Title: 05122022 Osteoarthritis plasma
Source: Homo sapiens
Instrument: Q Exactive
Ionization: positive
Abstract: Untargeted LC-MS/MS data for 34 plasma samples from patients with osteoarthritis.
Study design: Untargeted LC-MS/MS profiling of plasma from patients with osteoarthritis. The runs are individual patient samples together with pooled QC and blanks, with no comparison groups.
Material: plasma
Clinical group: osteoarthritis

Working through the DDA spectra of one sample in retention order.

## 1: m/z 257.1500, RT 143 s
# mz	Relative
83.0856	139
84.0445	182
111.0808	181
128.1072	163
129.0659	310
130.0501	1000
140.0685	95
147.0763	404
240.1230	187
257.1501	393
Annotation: C12H21N2O4+; most likely C12H20N2O4 as [M+H]+. No structure assigned. Likely class: Carboxylic acids and derivatives. Estimated probability 0.74.
Assigned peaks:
- 83.0856 = C6H11+
- 84.0445 = C4H6NO+
- 111.0808 = C7H11O+
- 128.1072 = C7H14NO+
- 129.0659 = C5H9N2O2+
- 130.0501 = C5H8NO3+
- 147.0763 = C5H11N2O3+
- 240.1230 = C12H18NO4+
- 257.1501 = C12H21N2O4+ precursor
Structure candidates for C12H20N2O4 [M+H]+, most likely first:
- N(2)-[(2E)-3-methylhex-2-enoyl]-glutamine, CCCC(C)=CC(=O)NC(CCC(N)=O)C(=O)O 17%
- 5-amino-2-(hept-2-enoylamino)-5-oxopentanoic acid, CCCCC=CC(=O)NC(CCC(N)=O)C(=O)O (in silico) 6%
- other 77%

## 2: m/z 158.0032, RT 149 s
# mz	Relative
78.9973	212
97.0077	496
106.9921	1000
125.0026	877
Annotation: No confident match or formula.

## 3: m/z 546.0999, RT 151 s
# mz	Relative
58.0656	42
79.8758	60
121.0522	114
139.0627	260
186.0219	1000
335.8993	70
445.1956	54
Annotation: No annotation.

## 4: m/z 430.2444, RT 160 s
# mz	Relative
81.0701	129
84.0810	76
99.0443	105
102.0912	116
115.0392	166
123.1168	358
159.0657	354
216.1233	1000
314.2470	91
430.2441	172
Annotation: Ion formula C21H36NO8+; adduct and structure open. Likely class: Carboxylic acids and derivatives. Estimated probability 0.99.
Assigned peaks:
- 81.0701 = C6H9+
- 84.0810 = C5H10N+
- 99.0443 = C5H7O2+
- 102.0912 = C5H12NO+
- 115.0392 = C5H7O3+
- 123.1168 = C9H15+
- 159.0657 = C7H11O4+
- 216.1233 = C10H18NO4+
- 430.2441 = C21H36NO8+ precursor

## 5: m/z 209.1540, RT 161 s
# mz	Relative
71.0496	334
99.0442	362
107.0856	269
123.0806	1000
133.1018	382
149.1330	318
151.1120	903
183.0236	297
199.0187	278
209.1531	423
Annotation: Ion formula C13H21O2+; adduct and structure open. Estimated probability 1.00.
Assigned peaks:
- 71.0496 = C4H7O+
- 99.0442 = C5H7O2+
- 107.0856 = C8H11+
- 123.0806 = C8H11O+
- 133.1018 = C10H13+
- 149.1330 = C11H17+
- 151.1120 = C10H15O+
- 209.1531 = C13H21O2+ precursor
